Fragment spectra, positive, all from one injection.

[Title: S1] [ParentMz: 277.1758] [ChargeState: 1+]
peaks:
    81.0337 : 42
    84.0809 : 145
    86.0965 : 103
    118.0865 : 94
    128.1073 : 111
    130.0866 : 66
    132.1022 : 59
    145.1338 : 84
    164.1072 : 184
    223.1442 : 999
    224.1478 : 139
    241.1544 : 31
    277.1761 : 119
C12H25N2O5+; most likely C12H24N2O5 as [M+H]+. No structure assigned. Retention 19 s.
Assigned peaks: 277.1761 C12H25N2O5+ precursor; 223.1442 C12H19N2O2+; 164.1072 C10H14NO+; 145.1338 C7H17N2O+; 132.1022 C6H14NO2+; 130.0866 C6H12NO2+; 128.1073 C7H14NO+; 118.0865 C5H12NO2+; 86.0965 C5H12N+; 84.0809 C5H10N+; 81.0337 C5H5O+
Candidates for C12H24N2O5 [M+H]+, with the chance of each: CC(=O)NCCCCCNCC(=O)C(O)C(O)CO (in silico) (15%); CC(=O)NCCCCCNCC1(O)OCC(O)C1O (in silico) (5%); none of these (80%)

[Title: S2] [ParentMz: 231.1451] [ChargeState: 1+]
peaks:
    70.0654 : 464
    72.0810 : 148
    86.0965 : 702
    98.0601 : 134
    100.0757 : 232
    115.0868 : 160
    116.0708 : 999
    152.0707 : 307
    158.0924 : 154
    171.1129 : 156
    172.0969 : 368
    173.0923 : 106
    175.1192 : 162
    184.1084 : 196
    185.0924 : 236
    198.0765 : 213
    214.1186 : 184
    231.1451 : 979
C9H19N4O3+; most likely C9H18N4O3 as [M+H]+. No structure assigned. Likely class: Carboxylic acids and derivatives. Retention 20 s.
Assigned peaks: 231.1451 C9H19N4O3+ precursor; 214.1186 C9H16N3O3+; 185.0924 C8H13N2O3+; 184.1084 C8H14N3O2+; 175.1192 C6H15N4O2+; 173.0923 C7H13N2O3+; 172.0969 C8H14NO3+; 171.1129 C8H15N2O2+; 158.0924 C6H12N3O2+; 152.0707 C8H10NO2+; 116.0708 C5H10NO2+; 115.0868 C5H11N2O+; 100.0757 C5H10NO+; 98.0601 C5H8NO+; 86.0965 C5H12N+; 72.0810 C4H10N+; 70.0654 C4H8N+

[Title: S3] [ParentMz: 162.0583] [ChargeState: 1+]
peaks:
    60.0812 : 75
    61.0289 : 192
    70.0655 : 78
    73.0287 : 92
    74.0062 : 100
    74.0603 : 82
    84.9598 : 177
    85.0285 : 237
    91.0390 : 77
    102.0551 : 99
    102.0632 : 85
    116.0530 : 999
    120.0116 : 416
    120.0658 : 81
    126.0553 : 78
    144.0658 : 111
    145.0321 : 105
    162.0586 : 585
C6H12NO2S+; most likely C6H11NO2S as [M+H]+. No structure assigned. Likely class: Carboxylic acids and derivatives. Retention 20 s.
Assigned peaks: 162.0586 C6H12NO2S+ precursor; 145.0321 C6H9O2S+; 126.0553 C6H8NO2+; 120.0116 C3H6NO2S+; 116.0530 C5H10NS+; 102.0551 C4H8NO2+; 85.0285 C4H5O2+; 74.0603 C3H8NO+; 74.0062 C2H4NS+; 73.0287 C3H5O2+; 70.0655 C4H8N+; 61.0289 C2H5O2+; 60.0812 C3H10N+
Candidates for C6H11NO2S [M+H]+, with the chance of each: S-allyl-L-cysteine, C=CCSCC(N)C(=O)O (31%); 6-methylthiomorpholine-3-carboxylic acid, CC1CNC(C(=O)O)CS1 (4%); none of these (65%)

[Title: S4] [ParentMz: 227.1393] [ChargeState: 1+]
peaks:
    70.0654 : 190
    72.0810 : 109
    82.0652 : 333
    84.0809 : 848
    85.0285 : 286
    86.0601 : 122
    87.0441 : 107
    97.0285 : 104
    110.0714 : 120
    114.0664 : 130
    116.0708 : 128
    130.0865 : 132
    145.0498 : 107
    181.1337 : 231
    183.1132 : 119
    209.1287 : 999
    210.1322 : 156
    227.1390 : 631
C11H19N2O3+; most likely C11H18N2O3 as [M+H]+. No structure assigned. Retention 20 s.
Assigned peaks: 227.1390 C11H19N2O3+ precursor; 209.1287 C11H17N2O2+; 183.1132 C9H15N2O2+; 181.1337 C10H17N2O+; 130.0865 C6H12NO2+; 116.0708 C5H10NO2+; 97.0285 C5H5O2+; 87.0441 C4H7O2+; 86.0601 C4H8NO+; 85.0285 C4H5O2+; 84.0809 C5H10N+; 82.0652 C5H8N+; 72.0810 C4H10N+; 70.0654 C4H8N+

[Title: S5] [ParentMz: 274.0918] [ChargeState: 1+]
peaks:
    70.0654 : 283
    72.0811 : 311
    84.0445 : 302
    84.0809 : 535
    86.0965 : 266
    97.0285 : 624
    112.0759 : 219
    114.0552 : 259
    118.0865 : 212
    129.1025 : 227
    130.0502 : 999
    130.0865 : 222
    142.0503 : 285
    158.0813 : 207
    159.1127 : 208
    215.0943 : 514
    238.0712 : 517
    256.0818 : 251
The ion is C11H16NO7+. Retention 21 s.
Assigned peaks: 256.0818 C11H14NO6+; 238.0712 C11H12NO5+; 158.0813 C7H12NO3+; 142.0503 C6H8NO3+; 130.0865 C6H12NO2+; 130.0502 C5H8NO3+; 118.0865 C5H12NO2+; 114.0552 C5H8NO2+; 112.0759 C6H10NO+; 97.0285 C5H5O2+; 86.0965 C5H12N+; 84.0809 C5H10N+; 84.0445 C4H6NO+; 72.0811 C4H10N+; 70.0654 C4H8N+

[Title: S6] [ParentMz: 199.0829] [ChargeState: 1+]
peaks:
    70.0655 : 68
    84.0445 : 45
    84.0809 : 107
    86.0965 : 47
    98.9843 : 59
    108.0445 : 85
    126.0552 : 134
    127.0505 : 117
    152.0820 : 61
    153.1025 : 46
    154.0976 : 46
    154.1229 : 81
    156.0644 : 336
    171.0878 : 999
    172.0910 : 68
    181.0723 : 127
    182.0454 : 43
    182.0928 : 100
C7H11N4O3+; most likely C7H10N4O3 as [M+H]+. No structure assigned. Retention 21 s.
Assigned peaks: 181.0723 C7H9N4O2+; 171.0878 C6H11N4O2+; 156.0644 C5H8N4O2+•; 127.0505 C5H7N2O2+; 126.0552 C6H8NO2+; 108.0445 C6H6NO+; 84.0809 C5H10N+; 84.0445 C4H6NO+; 70.0655 C4H8N+

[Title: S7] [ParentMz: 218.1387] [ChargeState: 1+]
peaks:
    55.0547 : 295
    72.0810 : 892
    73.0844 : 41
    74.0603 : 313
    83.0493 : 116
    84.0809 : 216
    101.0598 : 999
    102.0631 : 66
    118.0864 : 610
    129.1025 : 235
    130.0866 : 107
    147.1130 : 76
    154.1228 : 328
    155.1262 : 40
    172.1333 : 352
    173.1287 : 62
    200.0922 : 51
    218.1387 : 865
Level 3: related to the [M+H]+ ion of 3-hydroxypentanoyl leucine, CCC(O)CC(=O)NC(CC(C)C)C(=O)O, with -CH2 (-14.0157 Da). Ion C10H20NO4+, neutral C10H19NO4. Treat the relationship as a lead only. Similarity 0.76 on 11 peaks. Retention 22 s.
Assigned peaks: 218.1387 C10H20NO4+ precursor; 172.1333 C9H18NO2+; 154.1228 C9H16NO+; 130.0866 C6H12NO2+; 118.0864 C5H12NO2+; 101.0598 C5H9O2+; 83.0493 C5H7O+; 72.0810 C4H10N+; 55.0547 C4H7+

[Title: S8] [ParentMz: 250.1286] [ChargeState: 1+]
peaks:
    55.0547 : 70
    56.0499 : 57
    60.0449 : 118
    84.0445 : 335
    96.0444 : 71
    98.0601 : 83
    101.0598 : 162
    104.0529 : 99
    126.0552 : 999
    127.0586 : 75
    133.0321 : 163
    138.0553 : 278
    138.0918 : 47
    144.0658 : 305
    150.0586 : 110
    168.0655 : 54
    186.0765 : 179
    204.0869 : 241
The ion is C10H20NO6+. Retention 28 s.
Assigned peaks: 204.0869 C8H14NO5+; 186.0765 C8H12NO4+; 168.0655 C8H10NO3+; 144.0658 C6H10NO3+; 138.0918 C8H12NO+; 138.0553 C7H8NO2+; 126.0552 C6H8NO2+; 101.0598 C5H9O2+; 98.0601 C5H8NO+; 96.0444 C5H6NO+; 84.0445 C4H6NO+; 60.0449 C2H6NO+; 56.0499 C3H6N+; 55.0547 C4H7+

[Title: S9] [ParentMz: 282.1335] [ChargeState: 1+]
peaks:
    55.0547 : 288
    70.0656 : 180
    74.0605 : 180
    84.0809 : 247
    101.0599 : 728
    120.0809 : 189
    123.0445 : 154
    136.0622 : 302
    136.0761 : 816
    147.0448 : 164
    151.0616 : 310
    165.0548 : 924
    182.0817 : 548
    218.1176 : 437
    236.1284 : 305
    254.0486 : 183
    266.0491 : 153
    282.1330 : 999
C14H20NO5+; most likely C14H19NO5 as [M+H]+. No structure assigned. Retention 29 s.
Assigned peaks: 282.1330 C14H20NO5+ precursor; 236.1284 C13H18NO3+; 218.1176 C13H16NO2+; 182.0817 C9H12NO3+; 165.0548 C9H9O3+; 147.0448 C9H7O2+; 136.0761 C8H10NO+; 123.0445 C7H7O2+; 120.0809 C8H10N+; 101.0599 C5H9O2+; 84.0809 C5H10N+; 74.0605 C3H8NO+; 70.0656 C4H8N+; 55.0547 C4H7+
Candidates for C14H19NO5 [M+H]+, with the chance of each: CC(CCC(=O)O)NC(Cc1ccc(O)cc1)C(=O)O (in silico) (5%); O=C(CCCCO)NC(Cc1ccc(O)cc1)C(=O)O (in silico) (3%); O=C(O)CCCCNC(Cc1ccc(O)cc1)C(=O)O (in silico) (3%); none of these (89%)

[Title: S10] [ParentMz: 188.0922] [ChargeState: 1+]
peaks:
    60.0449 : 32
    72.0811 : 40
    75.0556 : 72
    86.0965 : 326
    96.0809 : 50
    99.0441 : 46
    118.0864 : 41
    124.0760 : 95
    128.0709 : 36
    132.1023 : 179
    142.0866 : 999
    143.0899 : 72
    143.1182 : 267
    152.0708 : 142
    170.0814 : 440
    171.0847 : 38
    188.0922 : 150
C8H14NO4+; most likely C8H13NO4 as [M+H]+. No structure assigned. Retention 32 s.
Assigned peaks: 188.0922 C8H14NO4+ precursor; 170.0814 C8H12NO3+; 152.0708 C8H10NO2+; 142.0866 C7H12NO2+; 132.1023 C6H14NO2+; 124.0760 C7H10NO+; 118.0864 C5H12NO2+; 99.0441 C5H7O2+; 96.0809 C6H10N+; 86.0965 C5H12N+; 72.0811 C4H10N+
Candidates for C8H13NO4 [M+H]+, with the chance of each: 2-amino-6,7-dioxooctanoic acid, CC(=O)C(=O)CCCC(N)C(=O)O (7%); CC(C)C(=O)C(=O)NC(C)C(=O)O (in silico) (6%); none of these (87%)

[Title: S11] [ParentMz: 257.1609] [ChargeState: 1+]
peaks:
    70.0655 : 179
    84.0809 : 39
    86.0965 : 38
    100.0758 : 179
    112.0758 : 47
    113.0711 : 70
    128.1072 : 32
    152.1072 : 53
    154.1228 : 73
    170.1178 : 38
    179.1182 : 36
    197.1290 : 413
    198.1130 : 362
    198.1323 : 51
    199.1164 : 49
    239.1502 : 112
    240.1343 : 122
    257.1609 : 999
C11H21N4O3+; most likely C11H20N4O3 as [M+H]+. No structure assigned. Likely class: Carboxylic acids and derivatives. Retention 33 s.
Assigned peaks: 257.1609 C11H21N4O3+ precursor; 240.1343 C11H18N3O3+; 239.1502 C11H19N4O2+; 198.1130 C10H16NO3+; 197.1290 C10H17N2O2+; 179.1182 C10H15N2O+; 170.1178 C9H16NO2+; 154.1228 C9H16NO+; 152.1072 C9H14NO+; 128.1072 C7H14NO+; 113.0711 C5H9N2O+; 112.0758 C6H10NO+; 100.0758 C5H10NO+; 86.0965 C5H12N+; 84.0809 C5H10N+; 70.0655 C4H8N+

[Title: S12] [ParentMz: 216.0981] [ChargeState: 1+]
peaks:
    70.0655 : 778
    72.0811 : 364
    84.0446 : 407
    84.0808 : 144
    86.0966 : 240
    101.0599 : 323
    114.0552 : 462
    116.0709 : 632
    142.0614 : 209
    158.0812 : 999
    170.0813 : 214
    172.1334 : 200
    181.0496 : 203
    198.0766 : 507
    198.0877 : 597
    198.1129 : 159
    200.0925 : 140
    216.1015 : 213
The ion is C8H14N3O4+. Retention 37 s.
Assigned peaks: 198.0877 C8H12N3O3+; 158.0812 C7H12NO3+; 142.0614 C5H8N3O2+; 116.0709 C5H10NO2+; 114.0552 C5H8NO2+; 101.0599 C5H9O2+; 86.0966 C5H12N+; 84.0808 C5H10N+; 84.0446 C4H6NO+; 72.0811 C4H10N+; 70.0655 C4H8N+

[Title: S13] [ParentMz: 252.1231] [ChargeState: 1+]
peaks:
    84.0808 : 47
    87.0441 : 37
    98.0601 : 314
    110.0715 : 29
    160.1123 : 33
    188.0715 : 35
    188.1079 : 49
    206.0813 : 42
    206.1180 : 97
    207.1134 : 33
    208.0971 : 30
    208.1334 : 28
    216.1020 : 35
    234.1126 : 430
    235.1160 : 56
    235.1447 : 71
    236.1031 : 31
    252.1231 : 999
C13H18NO4+; most likely C13H17NO4 as [M+H]+. No structure assigned. Retention 39 s.
Assigned peaks: 252.1231 C13H18NO4+ precursor; 234.1126 C13H16NO3+; 216.1020 C13H14NO2+; 208.1334 C12H18NO2+; 208.0971 C11H14NO3+; 206.1180 C12H16NO2+; 206.0813 C11H12NO3+; 188.1079 C12H14NO+; 188.0715 C11H10NO2+; 160.1123 C11H14N+; 98.0601 C5H8NO+; 87.0441 C4H7O2+; 84.0808 C5H10N+

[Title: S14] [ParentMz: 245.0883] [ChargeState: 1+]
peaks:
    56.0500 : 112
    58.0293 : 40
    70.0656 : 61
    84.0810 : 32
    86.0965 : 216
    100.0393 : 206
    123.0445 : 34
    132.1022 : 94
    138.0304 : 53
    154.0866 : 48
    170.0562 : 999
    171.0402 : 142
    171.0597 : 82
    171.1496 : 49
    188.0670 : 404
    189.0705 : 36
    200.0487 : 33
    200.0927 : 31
C8H13N4O5+; most likely C8H12N4O5 as [M+H]+. No structure assigned. Retention 41 s.
Assigned peaks: 188.0670 C6H10N3O4+; 171.0402 C6H7N2O4+; 170.0562 C6H8N3O3+; 138.0304 C5H4N3O2+; 100.0393 C4H6NO2+; 86.0965 C5H12N+; 70.0656 C4H8N+; 58.0293 C2H4NO+; 56.0500 C3H6N+

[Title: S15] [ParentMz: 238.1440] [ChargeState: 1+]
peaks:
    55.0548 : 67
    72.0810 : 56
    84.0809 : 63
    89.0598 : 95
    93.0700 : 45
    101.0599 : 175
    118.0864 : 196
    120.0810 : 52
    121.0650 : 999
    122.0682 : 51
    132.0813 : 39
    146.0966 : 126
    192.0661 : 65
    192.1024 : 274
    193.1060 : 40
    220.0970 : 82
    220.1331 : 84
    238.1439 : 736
C13H20NO3+; most likely C13H19NO3 as [M+H]+. No structure assigned. Retention 41 s.
Assigned peaks: 238.1439 C13H20NO3+ precursor; 220.1331 C13H18NO2+; 192.1024 C11H14NO2+; 146.0966 C10H12N+; 121.0650 C8H9O+; 120.0810 C8H10N+; 118.0864 C5H12NO2+; 101.0599 C5H9O2+; 93.0700 C7H9+; 84.0809 C5H10N+; 72.0810 C4H10N+; 55.0548 C4H7+

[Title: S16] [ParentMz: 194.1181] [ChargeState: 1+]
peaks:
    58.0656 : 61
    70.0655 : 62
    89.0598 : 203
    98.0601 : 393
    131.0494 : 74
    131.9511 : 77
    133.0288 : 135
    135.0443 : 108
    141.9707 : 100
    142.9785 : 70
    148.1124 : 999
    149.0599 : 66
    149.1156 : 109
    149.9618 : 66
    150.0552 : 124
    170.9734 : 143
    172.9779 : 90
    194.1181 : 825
C11H16NO2+; most likely C11H15NO2 as [M+H]+. No structure assigned. Retention 42 s.
Assigned peaks: 194.1181 C11H16NO2+ precursor; 150.0552 C8H8NO2+; 149.0599 C9H9O2+; 148.1124 C10H14N+; 135.0443 C8H7O2+; 131.0494 C9H7O+; 98.0601 C5H8NO+; 70.0655 C4H8N+; 58.0656 C3H8N+
Candidates for C11H15NO2 [M+H]+, with the chance of each: N,N-Dimethyl-phenylalanine, CN(C)C(Cc1ccccc1)C(=O)O (27%); none of these (73%)

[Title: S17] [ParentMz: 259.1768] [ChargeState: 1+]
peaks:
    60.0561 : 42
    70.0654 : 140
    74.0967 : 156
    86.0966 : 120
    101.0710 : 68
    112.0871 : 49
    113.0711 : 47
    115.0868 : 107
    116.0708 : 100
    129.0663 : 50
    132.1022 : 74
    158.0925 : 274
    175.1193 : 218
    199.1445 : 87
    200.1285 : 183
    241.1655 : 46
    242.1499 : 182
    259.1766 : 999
Tentative: Arg-C5:0 (C11H22N4O3, [M+H]+), CCCCC(=O)NC(CCCNC(=N)N)C(=O)O, or a close isomer. Retention 47 s.
Assigned peaks: 259.1766 C11H23N4O3+ precursor; 242.1499 C11H20N3O3+; 241.1655 C11H21N4O2+; 200.1285 C10H18NO3+; 199.1445 C10H19N2O2+; 175.1193 C6H15N4O2+; 158.0925 C6H12N3O2+; 116.0708 C5H10NO2+; 115.0868 C5H11N2O+; 113.0711 C5H9N2O+; 112.0871 C5H10N3+; 86.0966 C5H12N+; 70.0654 C4H8N+

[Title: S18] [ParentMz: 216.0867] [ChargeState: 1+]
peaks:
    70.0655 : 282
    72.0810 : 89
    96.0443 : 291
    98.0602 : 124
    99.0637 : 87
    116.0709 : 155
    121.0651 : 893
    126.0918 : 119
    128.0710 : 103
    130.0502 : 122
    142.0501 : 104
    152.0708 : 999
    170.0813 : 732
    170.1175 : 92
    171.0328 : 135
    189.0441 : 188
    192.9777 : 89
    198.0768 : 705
C9H14NO5+; most likely C9H13NO5 as [M+H]+. No structure assigned. Likely class: Carboxylic acids and derivatives. Retention 52 s.
Assigned peaks: 198.0768 C9H12NO4+; 170.0813 C8H12NO3+; 152.0708 C8H10NO2+; 142.0501 C6H8NO3+; 130.0502 C5H8NO3+; 128.0710 C6H10NO2+; 126.0918 C7H12NO+; 121.0651 C8H9O+; 116.0709 C5H10NO2+; 98.0602 C5H8NO+; 96.0443 C5H6NO+; 72.0810 C4H10N+; 70.0655 C4H8N+

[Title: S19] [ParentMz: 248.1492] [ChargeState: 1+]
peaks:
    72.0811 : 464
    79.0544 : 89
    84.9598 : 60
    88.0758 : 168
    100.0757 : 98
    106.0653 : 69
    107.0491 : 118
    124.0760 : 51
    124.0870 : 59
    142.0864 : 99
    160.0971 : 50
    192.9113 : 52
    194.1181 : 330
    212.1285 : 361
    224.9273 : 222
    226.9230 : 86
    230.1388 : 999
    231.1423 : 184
C11H22NO5+; most likely C11H21NO5 as [M+H]+. No structure assigned. Retention 52 s.
Assigned peaks: 230.1388 C11H20NO4+; 212.1285 C11H18NO3+; 194.1181 C11H16NO2+; 160.0971 C7H14NO3+; 142.0864 C7H12NO2+; 124.0760 C7H10NO+; 107.0491 C7H7O+; 106.0653 C7H8N+; 100.0757 C5H10NO+; 88.0758 C4H10NO+; 79.0544 C6H7+; 72.0811 C4H10N+

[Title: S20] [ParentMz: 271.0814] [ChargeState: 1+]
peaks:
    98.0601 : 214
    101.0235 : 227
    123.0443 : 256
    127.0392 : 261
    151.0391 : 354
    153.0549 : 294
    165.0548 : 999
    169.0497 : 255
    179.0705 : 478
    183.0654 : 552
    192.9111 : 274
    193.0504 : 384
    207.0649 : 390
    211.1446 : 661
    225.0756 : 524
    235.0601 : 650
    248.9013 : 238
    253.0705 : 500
The ion is C12H15O7+. Retention 53 s.
Assigned peaks: 253.0705 C12H13O6+; 235.0601 C12H11O5+; 225.0756 C11H13O5+; 207.0649 C11H11O4+; 193.0504 C10H9O4+; 183.0654 C9H11O4+; 179.0705 C10H11O3+; 169.0497 C8H9O4+; 165.0548 C9H9O3+; 153.0549 C8H9O3+; 151.0391 C8H7O3+; 127.0392 C6H7O3+; 123.0443 C7H7O2+; 101.0235 C4H5O3+

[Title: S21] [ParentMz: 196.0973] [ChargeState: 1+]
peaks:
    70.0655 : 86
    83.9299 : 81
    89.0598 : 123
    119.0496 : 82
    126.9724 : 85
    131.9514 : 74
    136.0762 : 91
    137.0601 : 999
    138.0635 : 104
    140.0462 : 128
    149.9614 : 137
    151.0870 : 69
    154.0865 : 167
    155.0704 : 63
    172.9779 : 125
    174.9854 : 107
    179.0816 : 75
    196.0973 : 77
Best structure, with high confidence: N-Acetyldopamine, CC(=O)NCCc1ccc(O)c(O)c1 (C10H13NO3, [M+H]+). Retention 63 s.
Assigned peaks: 196.0973 C10H14NO3+ precursor; 155.0704 C8H11O3+; 154.0865 C8H12NO2+; 140.0462 C7H8O3+•; 137.0601 C8H9O2+ (piece *CCc1ccc(O)c(O)c1); 136.0762 C8H10NO+; 119.0496 C8H7O+; 89.0598 C4H9O2+; 70.0655 C4H8N+
Candidates for C10H13NO3 [M+H]+, with the chance of each: N-Acetyldopamine, CC(=O)NCCc1ccc(O)c(O)c1 (95%); none of these (5%)

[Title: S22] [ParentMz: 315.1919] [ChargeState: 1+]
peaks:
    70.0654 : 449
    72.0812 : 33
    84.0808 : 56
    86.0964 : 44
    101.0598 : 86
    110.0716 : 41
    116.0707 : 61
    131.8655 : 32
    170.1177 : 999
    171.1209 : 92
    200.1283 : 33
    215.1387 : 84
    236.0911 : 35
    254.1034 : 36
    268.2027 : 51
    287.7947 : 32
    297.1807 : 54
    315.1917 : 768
C15H27N2O5+; most likely C15H26N2O5 as [M+H]+. No structure assigned. Retention 65 s.
Assigned peaks: 315.1917 C15H27N2O5+ precursor; 297.1807 C15H25N2O4+; 215.1387 C10H19N2O3+; 170.1177 C9H16NO2+; 116.0707 C5H10NO2+; 101.0598 C5H9O2+; 86.0964 C5H12N+; 84.0808 C5H10N+; 70.0654 C4H8N+

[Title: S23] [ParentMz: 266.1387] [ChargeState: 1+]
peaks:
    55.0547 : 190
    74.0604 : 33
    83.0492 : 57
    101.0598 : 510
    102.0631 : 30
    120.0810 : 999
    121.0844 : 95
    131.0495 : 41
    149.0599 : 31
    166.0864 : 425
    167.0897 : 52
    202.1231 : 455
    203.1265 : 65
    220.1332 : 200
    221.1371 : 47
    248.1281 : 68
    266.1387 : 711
The ion is C14H20NO4+. Retention 66 s.
Assigned peaks: 266.1387 C14H20NO4+ precursor; 248.1281 C14H18NO3+; 220.1332 C13H18NO2+; 202.1231 C13H16NO+; 166.0864 C9H12NO2+; 131.0495 C9H7O+; 120.0810 C8H10N+; 101.0598 C5H9O2+; 83.0492 C5H7O+; 55.0547 C4H7+

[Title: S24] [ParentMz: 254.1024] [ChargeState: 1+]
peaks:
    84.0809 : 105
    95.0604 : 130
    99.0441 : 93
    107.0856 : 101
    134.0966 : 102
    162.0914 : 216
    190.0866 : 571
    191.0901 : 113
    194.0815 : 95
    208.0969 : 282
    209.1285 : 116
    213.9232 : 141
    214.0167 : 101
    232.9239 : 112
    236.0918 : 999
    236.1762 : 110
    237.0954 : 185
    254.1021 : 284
C12H16NO5+; most likely C12H15NO5 as [M+H]+. No structure assigned. Retention 66 s.
Assigned peaks: 254.1021 C12H16NO5+ precursor; 236.0918 C12H14NO4+; 208.0969 C11H14NO3+; 194.0815 C10H12NO3+; 190.0866 C11H12NO2+; 162.0914 C10H12NO+; 134.0966 C9H12N+; 107.0856 C8H11+; 99.0441 C5H7O2+; 84.0809 C5H10N+

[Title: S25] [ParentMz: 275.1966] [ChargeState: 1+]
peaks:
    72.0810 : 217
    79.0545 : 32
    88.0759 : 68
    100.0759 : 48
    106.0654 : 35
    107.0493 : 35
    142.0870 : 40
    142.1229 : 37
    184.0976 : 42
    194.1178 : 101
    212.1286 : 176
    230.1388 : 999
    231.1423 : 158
The ion is C13H27N2O4+. Retention 66 s.
Assigned peaks: 230.1388 C11H20NO4+; 212.1286 C11H18NO3+; 194.1178 C11H16NO2+; 142.0870 C7H12NO2+; 100.0759 C5H10NO+; 88.0759 C4H10NO+; 72.0810 C4H10N+

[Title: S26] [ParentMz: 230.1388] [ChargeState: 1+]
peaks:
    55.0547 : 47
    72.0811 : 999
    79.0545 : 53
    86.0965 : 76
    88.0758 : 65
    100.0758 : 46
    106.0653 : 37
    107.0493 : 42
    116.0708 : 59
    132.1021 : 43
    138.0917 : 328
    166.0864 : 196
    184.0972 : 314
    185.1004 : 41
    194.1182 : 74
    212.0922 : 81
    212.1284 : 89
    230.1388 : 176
The ion is C11H20NO4+. Retention 67 s.
Assigned peaks: 230.1388 C11H20NO4+ precursor; 212.1284 C11H18NO3+; 194.1182 C11H16NO2+; 184.0972 C9H14NO3+; 166.0864 C9H12NO2+; 138.0917 C8H12NO+; 132.1021 C6H14NO2+; 116.0708 C5H10NO2+; 107.0493 C7H7O+; 100.0758 C5H10NO+; 88.0758 C4H10NO+; 86.0965 C5H12N+; 79.0545 C6H7+; 72.0811 C4H10N+; 55.0547 C4H7+

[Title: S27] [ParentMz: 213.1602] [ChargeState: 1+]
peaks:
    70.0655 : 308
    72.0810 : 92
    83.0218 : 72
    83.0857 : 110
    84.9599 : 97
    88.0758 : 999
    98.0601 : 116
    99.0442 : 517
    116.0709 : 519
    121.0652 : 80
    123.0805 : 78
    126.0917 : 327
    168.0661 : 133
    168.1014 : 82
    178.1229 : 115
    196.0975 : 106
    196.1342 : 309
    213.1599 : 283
Ion formula probably C11H21N2O2+. Retention 68 s.
Assigned peaks: 213.1599 C11H21N2O2+ precursor; 196.1342 C11H18NO2+; 178.1229 C11H16NO+; 168.1014 C9H14NO2+; 126.0917 C7H12NO+; 123.0805 C8H11O+; 121.0652 C8H9O+; 116.0709 C5H10NO2+; 99.0442 C5H7O2+; 98.0601 C5H8NO+; 88.0758 C4H10NO+; 83.0857 C6H11+; 72.0810 C4H10N+; 70.0655 C4H8N+

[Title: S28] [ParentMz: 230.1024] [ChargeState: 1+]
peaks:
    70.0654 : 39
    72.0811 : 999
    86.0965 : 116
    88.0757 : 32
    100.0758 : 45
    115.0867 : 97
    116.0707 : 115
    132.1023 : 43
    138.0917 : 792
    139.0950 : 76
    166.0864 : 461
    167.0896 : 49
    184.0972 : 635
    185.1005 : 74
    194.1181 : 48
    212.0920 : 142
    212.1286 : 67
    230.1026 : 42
C10H16NO5+; most likely C10H15NO5 as [M+H]+. No structure assigned. Retention 70 s.
Assigned peaks: 230.1026 C10H16NO5+ precursor; 212.0920 C10H14NO4+; 184.0972 C9H14NO3+; 166.0864 C9H12NO2+; 138.0917 C8H12NO+; 132.1023 C6H14NO2+; 116.0707 C5H10NO2+; 100.0758 C5H10NO+; 86.0965 C5H12N+; 72.0811 C4H10N+
Candidates for C10H15NO5 [M+H]+, with the chance of each: 2-(2-oxopiperidin-1-yl)pentanedioic acid, O=C(O)CCC(C(=O)O)N1CCCCC1=O (44%); CC(C)C(C(=O)O)N1C(=O)CCC1C(=O)O (in silico) (8%); none of these (48%)

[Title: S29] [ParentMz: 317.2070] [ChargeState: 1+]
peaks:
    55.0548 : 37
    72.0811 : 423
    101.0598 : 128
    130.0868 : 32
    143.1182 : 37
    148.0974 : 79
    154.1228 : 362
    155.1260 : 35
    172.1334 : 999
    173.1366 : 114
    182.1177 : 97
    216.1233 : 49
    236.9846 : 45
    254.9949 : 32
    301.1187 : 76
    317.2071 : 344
C15H29N2O5+; most likely C15H28N2O5 as [M+H]+. No structure assigned. Retention 87 s.
Assigned peaks: 317.2071 C15H29N2O5+ precursor; 216.1233 C10H18NO4+; 182.1177 C10H16NO2+; 172.1334 C9H18NO2+; 154.1228 C9H16NO+; 148.0974 C6H14NO3+; 101.0598 C5H9O2+; 72.0811 C4H10N+
Candidates for C15H28N2O5 [M+H]+, with the chance of each: CCC(O)CC(=O)NC(C(=O)NC(C(=O)O)C(C)C)C(C)C (in silico) (12%); none of these (88%)
